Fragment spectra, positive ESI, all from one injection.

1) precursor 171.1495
83.086/12% C6H11+ (C3H8N2O lost)
88.953/22%
89.071/70% C3H9N2O+ (C6H10 lost)
106.963/5%
124.973/2%
128.951/2%
147.990/1%
171.149/100% C9H19N2O+ precursor
Interpretation: Likely formula C9H18N2O ([M+H]+, ion C9H19N2O+). tR 982 s.
Candidates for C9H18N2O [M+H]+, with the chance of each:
- 2-amino-N-cyclohexylpropanamide, CC(N)C(=O)NC1CCCCC1: 8%
- 2-(methylamino)-N-(1-methylcyclopentyl)acetamide, CNCC(=O)NC1(C)CCCC1: 4%
- 1-Cyclohexyl-3-ethylurea, CCNC(=O)NC1CCCCC1: 4%
- not listed: 84%

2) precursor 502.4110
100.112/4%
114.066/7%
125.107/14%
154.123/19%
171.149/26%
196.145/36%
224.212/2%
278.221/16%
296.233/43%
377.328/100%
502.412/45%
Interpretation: No confident match or formula. tR 985 s.

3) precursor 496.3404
86.097/18% C5H12N+
104.107/67% C5H14NO+
125.000/7% C2H6O4P+
184.073/100% C5H15NO4P+
478.329/7% C24H49NO6P+ (H2O lost)
496.339/19% C24H51NO7P+ precursor
Interpretation: [M+H]+ of LPC 16:0, C24H50NO7P (rule-based lipid annotation). Branching and the place of the chain on the backbone are not determined. tR 986 s.

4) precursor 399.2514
83.086/24% C6H11+
98.984/13% H4O4P+
101.096/28% C6H13O+
143.011/10% C2H8O5P+
163.915/7%
199.073/100% C6H16O5P+
299.162/40% C12H28O6P+
Interpretation: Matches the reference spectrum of Tri(butoxyethyl)phosphate. Formula C18H39O7P, ion [M+H]+, structure CCCCOCCOP(=O)(OCCOCCCC)OCCOCCCC. No standard was run, so an isomer is possible. Class: Organic acids and derivatives > Organic phosphoric acids and derivatives. tR 1006 s.

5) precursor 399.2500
83.086/11% C6H11+
98.985/11% H4O4P+
101.096/29% C6H13O+
143.011/9% C2H8O5P+
199.073/100% C6H16O5P+
299.161/39% C12H28O6P+
304.687/5%
325.145/5%
399.254/6% C18H40O7P+ precursor
Interpretation: Putatively Tri(butoxyethyl)phosphate (C18H39O7P, [M+H]+): CCCCOCCOP(=O)(OCCOCCCC)OCCOCCCC. Belongs to Organic acids and derivatives / Organic phosphoric acids and derivatives. tR 1016 s.

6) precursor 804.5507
79.055/4%
81.070/13% C6H9+
86.097/43% C5H12N+
93.070/4%
95.086/11% C7H11+
109.101/5% C8H13+
121.101/2%
123.117/3%
146.982/100% C2H5NaO4P+
465.237/5% C23H39NaO6P+
599.504/10%
621.486/60%
745.479/34% C41H71NaO8P+ (C3H9N lost)
804.552/26% C44H80NNaO8P+ precursor
Interpretation: Composition C44H80NNaO8P+; not identified further. Likely class: Glycerophospholipids. tR 1034 s.

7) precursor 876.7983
81.070/10% C6H9+
83.086/11% C6H11+
91.908/6%
93.070/6% C7H9+
95.086/33% C7H11+
98.979/5%
109.101/10% C8H13+
193.028/6%
268.973/5%
443.392/6%
556.390/6%
564.099/6%
577.520/100% C37H69O4+
603.537/61% C39H71O4+
Interpretation: triacylglycerol; TG 52:2; C55H102O6; [M+NH4]+. tR 1038 s.

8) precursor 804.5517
79.054/3%
81.070/12% C6H9+
86.097/43% C5H12N+
93.070/5% C7H9+
95.086/11% C7H11+
107.086/3%
109.101/4% C8H13+
121.101/3%
146.982/100% C2H5NaO4P+
465.238/5%
599.503/9%
621.486/60%
745.478/29% C41H71NaO8P+ (C3H9N lost)
804.552/26% C44H80NNaO8P+ precursor
Interpretation: Composition C44H80NNaO8P+; not identified further. Likely class: Glycerophospholipids. tR 1040 s.

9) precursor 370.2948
85.101/31% C6H13+
89.060/37%
93.070/11% C7H9+
95.049/3%
95.086/2%
121.065/87% C8H9O+
133.086/23%
139.076/8% C8H11O2+
147.079/3%
165.091/68% C10H13O2+
209.118/2%
227.128/100% C12H19O4+
Interpretation: Likely formula C21H36O4 ([M+NH4]+, ion C21H40NO4+). Likely class: Phenol ethers. tR 1044 s.
Candidates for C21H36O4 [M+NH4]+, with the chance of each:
- CCCCCCC(C)(C)c1ccc(OCCOCCOCCO)cc1: 29%
- not listed: 71%

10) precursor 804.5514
79.055/3%
81.070/13% C6H9+
86.097/42% C5H12N+
93.070/4%
95.086/12% C7H11+
109.101/5% C8H13+
121.101/2%
123.117/3%
146.982/100% C2H5NaO4P+
465.238/5% C23H39NaO6P+
599.504/10%
621.486/56%
745.478/29% C41H71NaO8P+ (C3H9N lost)
804.552/26% C44H80NNaO8P+ precursor
Interpretation: Composition C44H80NNaO8P+; not identified further. Likely class: Glycerophospholipids. tR 1045 s.

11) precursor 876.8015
81.070/18% C6H9+
83.086/5% C6H11+
85.101/4% C6H13+
93.070/6% C7H9+
95.085/22% C7H11+
97.101/5% C7H13+
109.101/7% C8H13+
121.101/4% C9H13+
461.851/5%
491.146/5%
569.487/4%
577.520/100% C37H69O4+
603.533/41% C39H71O4+
679.660/5% C44H87O4+
Interpretation: [M+NH4]+ of TG 52:2, C55H102O6 (rule-based lipid annotation). tR 1046 s.

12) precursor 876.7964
81.070/7% C6H9+
83.086/7% C6H11+
85.101/5% C6H13+
95.086/22% C7H11+
97.101/8% C7H13+
109.101/7% C8H13+
121.101/5% C9H13+
135.115/4%
265.253/6% C18H33O+
308.823/5%
522.071/5%
577.520/100% C37H69O4+
603.534/50% C39H71O4+
664.721/5%
Interpretation: Likely formula C55H102O6 ([M+NH4]+, ion C55H106NO6+). Likely class: Glycerolipids. tR 1047 s.

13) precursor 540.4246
81.070/12% C6H9+
84.081/2%
102.091/22% C5H12NO+
123.117/29% C9H15+
283.263/53% C18H35O2+
340.321/100% C21H42NO2+
366.336/4%
540.425/54% C31H58NO6+ precursor
Interpretation: Likely formula C31H57NO6 ([M+H]+, ion C31H58NO6+). Likely class: Fatty Acyls. tR 1048 s.
Candidates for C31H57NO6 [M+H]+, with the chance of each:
- CCCCCCCCCCCCCCCC(=O)OCCN1C(C)(C)CC(OC(=O)CCC(=O)O)CC1(C)C (in silico): 23%
- not listed: 77%

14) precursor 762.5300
81.070/16% C6H9+
82.882/3%
95.086/21% C7H11+
97.101/5% C7H13+
121.101/5% C9H13+
248.832/4%
437.271/4%
577.518/100% C37H69O4+
622.735/4%
727.922/5%
Interpretation: Fragments are those of a phosphatidylserine. Mass fits PS 34:1, C40H76NO10P, as [M+H]+. tR 1050 s.

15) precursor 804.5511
79.055/4%
81.070/14% C6H9+
86.097/44% C5H12N+
93.070/4% C7H9+
95.086/11% C7H11+
107.086/4%
109.101/5% C8H13+
121.101/3%
146.982/100% C2H5NaO4P+
465.238/4%
599.504/11%
621.486/56%
745.478/27% C41H71NaO8P+ (C3H9N lost)
804.552/23% C44H80NNaO8P+ precursor
Interpretation: Composition C44H80NNaO8P+; not identified further. Likely class: Glycerophospholipids. tR 1051 s.

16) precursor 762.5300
81.070/13% C6H9+
83.086/5% C6H11+
95.086/24% C7H11+
109.101/7% C8H13+
121.102/4% C9H13+
123.116/4% C9H15+
149.133/3%
184.073/4%
577.434/6%
577.520/100% C37H69O4+
628.836/3%
Interpretation: Lipid: PS 34:1 (C40H76NO10P, [M+H]+). tR 1051 s.

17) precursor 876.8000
81.070/28% C6H9+
83.086/19% C6H11+
93.070/7% C7H9+
95.086/29% C7H11+
97.101/15% C7H13+
109.101/6% C8H13+
111.117/5% C8H15+
121.101/6% C9H13+
123.117/5% C9H15+
135.117/5% C10H15+
149.132/7% C11H17+
447.353/5%
577.518/100% C37H69O4+
603.538/47% C39H71O4+
Interpretation: triacylglycerol; TG 52:2; C55H102O6; [M+NH4]+. tR 1052 s.

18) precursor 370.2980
85.101/18% C6H13+
89.060/31%
93.070/12% C7H9+
112.112/3%
121.065/83% C8H9O+
133.086/21%
139.075/4%
165.091/55% C10H13O2+
209.118/3%
227.128/100% C12H19O4+
237.110/2%
255.774/3%
296.330/5%
330.859/3%
Interpretation: Likely formula C21H36O4 ([M+NH4]+, ion C21H40NO4+). Likely class: Phenol ethers. tR 1053 s.
Candidates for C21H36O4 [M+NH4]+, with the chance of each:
- CCCCCCC(C)(C)c1ccc(OCCOCCOCCO)cc1: 29%
- not listed: 71%

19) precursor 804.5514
79.054/4%
81.070/14% C6H9+
86.097/44% C5H12N+
93.070/4% C7H9+
95.086/11% C7H11+
107.086/2%
109.101/5% C8H13+
123.117/2%
146.982/100% C2H5NaO4P+
465.239/4%
599.504/10%
621.486/58%
745.478/30% C41H71NaO8P+ (C3H9N lost)
804.551/25% C44H80NNaO8P+ precursor
Interpretation: Composition C44H80NNaO8P+; not identified further. Likely class: Glycerophospholipids. tR 1056 s.

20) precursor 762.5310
81.070/14% C6H9+
83.086/6% C6H11+
85.101/5% C6H13+
86.096/3%
95.086/16% C7H11+
97.101/4% C7H13+
109.101/5% C8H13+
135.117/4%
184.073/5%
352.286/3%
372.329/3%
499.448/3%
577.519/100% C37H69O4+
607.546/3%
Interpretation: Level 3: PS 34:1 | C40H76NO10P | [M+H]+. tR 1057 s.

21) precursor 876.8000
81.070/20% C6H9+
83.086/18% C6H11+
93.071/5% C7H9+
95.086/22% C7H11+
97.101/16% C7H13+
109.101/18% C8H13+
121.101/5% C9H13+
123.117/6% C9H15+
135.118/5%
239.236/5% C16H31O+
265.253/5% C18H33O+
577.519/100% C37H69O4+
577.600/5%
603.536/62% C39H71O4+
Interpretation: [M+NH4]+ of TG 52:2, C55H102O6 (rule-based lipid annotation). Only the total of carbons and double bonds is known. tR 1057 s.

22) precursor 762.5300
81.070/10% C6H9+
83.086/12% C6H11+
85.101/4% C6H13+
93.070/4%
95.086/15% C7H11+
97.101/4% C7H13+
109.101/13% C8H13+
123.117/3%
135.118/3%
184.074/10%
362.010/3%
577.519/100% C37H69O4+
622.691/3%
692.187/3%
Interpretation: [M+H]+ of PS 34:1, C40H76NO10P (rule-based lipid annotation). tR 1058 s.

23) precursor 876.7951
81.070/28% C6H9+
83.086/12% C6H11+
93.070/5% C7H9+
95.086/27% C7H11+
97.101/7% C7H13+
109.101/7% C8H13+
121.101/7% C9H13+
123.117/5% C9H15+
135.117/12% C10H15+
265.252/7% C18H33O+
354.296/4%
461.468/5%
577.519/100% C37H69O4+
603.535/47% C39H71O4+
Interpretation: Likely formula C55H102O6 ([M+NH4]+, ion C55H106NO6+). Likely class: Glycerolipids. tR 1059 s.

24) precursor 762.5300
75.944/2%
81.070/11% C6H9+
83.086/10% C6H11+
85.101/4%
95.086/16% C7H11+
97.101/6% C7H13+
109.101/10% C8H13+
121.101/5% C9H13+
123.117/3%
184.074/3%
250.760/3%
265.254/5% C18H33O+
352.281/4%
577.519/100% C37H69O4+
Interpretation: [M+H]+ of PS 34:1, C40H76NO10P (rule-based lipid annotation). Only the total of carbons and double bonds is known. tR 1060 s.

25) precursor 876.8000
81.070/17% C6H9+
83.086/19% C6H11+
93.070/4% C7H9+
95.085/31% C7H11+
97.101/8% C7H13+
109.101/18% C8H13+
111.117/5% C8H15+
121.101/7% C9H13+
135.117/6% C10H15+
265.253/7% C18H33O+
437.740/4%
574.504/4%
577.519/100% C37H69O4+
603.535/47% C39H71O4+
Interpretation: triacylglycerol; TG 52:2; C55H102O6; [M+NH4]+. tR 1061 s.

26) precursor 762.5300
81.070/11% C6H9+
83.086/9% C6H11+
85.101/3%
95.085/13% C7H11+
97.101/9% C7H13+
109.102/8% C8H13+
121.101/5% C9H13+
135.117/3%
137.133/2%
184.073/4%
265.251/3%
266.191/2%
313.275/5% C19H37O3+
577.519/100% C37H69O4+
Interpretation: [M+H]+ of PS 34:1, C40H76NO10P (rule-based lipid annotation). Sum composition; the individual chains are not resolved. tR 1062 s.

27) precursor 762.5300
79.055/3%
81.070/15% C6H9+
83.086/11% C6H11+
85.102/5% C6H13+
93.070/5% C7H9+
95.086/21% C7H11+
97.101/10% C7H13+
109.101/10% C8H13+
121.101/3%
123.117/4%
184.074/8%
352.285/8% C21H38NO3+
392.292/3%
577.520/100% C37H69O4+
Interpretation: PS 34:1, C40H76NO10P, [M+H]+; phosphatidylserine by its class-specific fragments. tR 1064 s.

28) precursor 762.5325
81.070/13% C6H9+
83.086/10% C6H11+
85.101/3%
93.070/3%
95.086/15% C7H11+
97.101/3%
107.086/3%
109.102/10% C8H13+
184.074/4%
186.078/3%
239.236/3%
472.445/3%
577.520/100% C37H69O4+
579.048/3%
Interpretation: [M+H]+ of PS 34:1, C40H76NO10P (rule-based lipid annotation). Only the total of carbons and double bonds is known. tR 1065 s.

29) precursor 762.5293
81.070/12% C6H9+
83.086/12% C6H11+
85.102/4%
95.085/19% C7H11+
97.101/10% C7H13+
109.101/10% C8H13+
111.117/3%
121.101/3%
123.117/4%
135.117/3%
184.074/5%
265.253/3%
352.284/3%
577.519/100% C37H69O4+
Interpretation: phosphatidylserine; PS 34:1; C40H76NO10P; [M+H]+. Sum composition; the individual chains are not resolved. tR 1066 s.

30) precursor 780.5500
81.070/4% C6H9+
86.097/43% C5H12N+
95.086/4%
111.903/3%
123.116/3%
146.982/79% C2H5NaO4P+
152.892/3%
184.073/100%
528.314/3%
575.506/5% C37H67O4+
597.484/38%
645.245/3%
721.473/28%
780.555/26% C42H80NNaO8P+ precursor
Interpretation: Composition C42H80NNaO8P+; not identified further. Likely class: Glycerophospholipids. tR 1066 s.

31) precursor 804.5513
79.055/3%
81.070/14% C6H9+
86.097/42% C5H12N+
93.070/5% C7H9+
95.086/11% C7H11+
107.086/3%
109.101/5% C8H13+
123.117/3%
146.982/100% C2H5NaO4P+
465.237/4% C23H39NaO6P+
599.504/10%
621.486/58%
745.479/28% C41H71NaO8P+ (C3H9N lost)
804.552/26% C44H80NNaO8P+ precursor
Interpretation: Composition C44H80NNaO8P+; not identified further. Likely class: Glycerophospholipids. tR 1067 s.

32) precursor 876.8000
81.070/23% C6H9+
83.086/18% C6H11+
85.101/5% C6H13+
95.086/35% C7H11+
97.101/15% C7H13+
107.085/4% C8H11+
109.101/16% C8H13+
121.101/14% C9H13+
135.117/14% C10H15+
265.252/14% C18H33O+
443.917/4%
577.521/100% C37H69O4+
603.536/63% C39H71O4+
741.604/4%
Interpretation: Lipid: TG 52:2 (C55H102O6, [M+NH4]+). Sum composition; the individual chains are not resolved. tR 1068 s.

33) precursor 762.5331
79.054/3%
81.070/13% C6H9+
83.086/9% C6H11+
85.101/11% C6H13+
93.070/4%
95.086/21% C7H11+
97.101/10% C7H13+
109.102/13% C8H13+
121.101/5% C9H13+
123.117/4%
135.118/4%
184.073/7% C5H15NO4P+
265.253/4%
577.519/100% C37H69O4+
Interpretation: Composition C40H77NO10P+; not identified further. Likely class: Glycerophospholipids. tR 1069 s.

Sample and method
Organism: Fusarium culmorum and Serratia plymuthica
Instrument: Q-Exactive
Study design: Interaction between the fungus Fusarium culmorum and the bacterium Serratia plymuthica grown on PDA agar plates. Extracts from the interaction zone are compared with the monocultures and the medium alone using untargeted metabolomics.
Preparation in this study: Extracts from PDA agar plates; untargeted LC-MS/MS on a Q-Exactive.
Treatment: co-culture interaction zone
Medium: PDA agar
Dataset: Fusarium - Serratia Interaction
